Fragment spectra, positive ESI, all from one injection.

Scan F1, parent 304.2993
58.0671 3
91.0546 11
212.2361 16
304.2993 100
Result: [M]+ of C21H38N: Benzododecinium, CCCCCCCCCCCC[N+](C)(C)Cc1ccccc1, or an isomer much like it. Elutes at 1.0 min.
Assigned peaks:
- m/z 304.2993 C21H38N+ precursor
- m/z 212.2361 C14H30N+ loss of C7H8
- m/z 91.0546 C7H7+
Possible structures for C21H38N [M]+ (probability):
- Benzododecinium, CCCCCCCCCCCC[N+](C)(C)Cc1ccccc1 0.96
- none of these 0.04

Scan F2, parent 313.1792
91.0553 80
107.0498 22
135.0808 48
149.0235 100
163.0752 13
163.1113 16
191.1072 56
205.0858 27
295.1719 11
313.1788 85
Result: Composition C20H25O3+; not identified further. Elutes at 1.1 min.
Assigned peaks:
- m/z 313.1788 C20H25O3+ precursor
- m/z 205.0858 C12H13O3+
- m/z 191.1072 C12H15O2+
- m/z 163.1113 C11H15O+
- m/z 163.0752 C10H11O2+
- m/z 149.0235 C8H5O3+
- m/z 135.0808 C9H11O+
- m/z 107.0498 C7H7O+
- m/z 91.0553 C7H7+

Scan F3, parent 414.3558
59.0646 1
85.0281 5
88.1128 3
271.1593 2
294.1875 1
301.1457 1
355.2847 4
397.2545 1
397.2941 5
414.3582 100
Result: Level 3: CAR 17:0 | C24H47NO4 | [M+H]+. Branching and the place of the chain on the backbone are not determined. Elutes at 1.8 min.
Assigned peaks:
- m/z 414.3582 C24H48NO4+ precursor
- m/z 355.2847 C21H39O4+ loss of C3H9N
- m/z 88.1128 C5H14N+
- m/z 85.0281 C4H5O2+

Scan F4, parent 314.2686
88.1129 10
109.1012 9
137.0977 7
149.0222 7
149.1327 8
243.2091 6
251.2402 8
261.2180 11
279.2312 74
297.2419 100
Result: C18H36NO3+; most likely C18H32O3 as [M+NH4]+. No structure assigned. Elutes at 0.8 min.
Assigned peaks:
- m/z 297.2419 C18H33O3+ loss of NH3
- m/z 279.2312 C18H31O2+ loss of H2O + NH3
- m/z 243.2091 C18H27+ loss of H9NO3
- m/z 149.1327 C11H17+
- m/z 109.1012 C8H13+

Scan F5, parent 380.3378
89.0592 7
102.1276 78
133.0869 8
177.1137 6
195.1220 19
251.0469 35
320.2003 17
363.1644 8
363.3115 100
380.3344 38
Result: Composition C20H46NO5+; not identified further. Elutes at 1.8 min.
Assigned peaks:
- m/z 380.3344 C20H46NO5+ precursor
- m/z 363.3115 C20H43O5+ loss of NH3
- m/z 195.1220 C8H19O5+

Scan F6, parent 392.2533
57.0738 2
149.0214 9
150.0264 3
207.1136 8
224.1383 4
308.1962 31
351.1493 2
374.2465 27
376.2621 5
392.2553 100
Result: C21H34N3O4+; most likely C21H33N3O4 as [M+H]+. No structure assigned. Likely class: Benzene and substituted derivatives. Elutes at 0.8 min.
Assigned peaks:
- m/z 392.2553 C21H34N3O4+ precursor
- m/z 374.2465 C21H32N3O3+ loss of H2O
- m/z 308.1962 C16H26N3O3+ loss of C5H8O
- m/z 224.1383 C11H18N3O2+
- m/z 207.1136 C11H15N2O2+
Possible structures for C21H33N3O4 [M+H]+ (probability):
- CC(C)(C)C(=O)Nc1cc(NC(=O)C(C)(C)C)c(O)c(NC(=O)C(C)(C)C)c1 (in silico) 0.12
- none of these 0.88

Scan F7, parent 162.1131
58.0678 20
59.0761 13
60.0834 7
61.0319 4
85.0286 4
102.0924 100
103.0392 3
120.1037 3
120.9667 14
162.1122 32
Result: Composition C7H16NO3+; not identified further. Elutes at 0.4 min.
Assigned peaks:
- m/z 162.1122 C7H16NO3+ precursor
- m/z 102.0924 C5H12NO+ loss of C2H4O2
- m/z 85.0286 C4H5O2+ loss of C3H11NO

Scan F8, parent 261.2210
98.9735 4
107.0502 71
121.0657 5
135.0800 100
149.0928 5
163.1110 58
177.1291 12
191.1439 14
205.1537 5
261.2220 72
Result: Composition C18H29O+; not identified further. Elutes at 1.8 min.
Assigned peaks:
- m/z 261.2220 C18H29O+ precursor
- m/z 191.1439 C13H19O+ loss of C5H10
- m/z 163.1110 C11H15O+ loss of C7H14
- m/z 135.0800 C9H11O+
- m/z 121.0657 C8H9O+
- m/z 107.0502 C7H7O+

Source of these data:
Organism: Mus musculus
Time: 24 weeks of age
Strain: C57BL/6
Material: dorsal root ganglia
Treatment: control diet
Title: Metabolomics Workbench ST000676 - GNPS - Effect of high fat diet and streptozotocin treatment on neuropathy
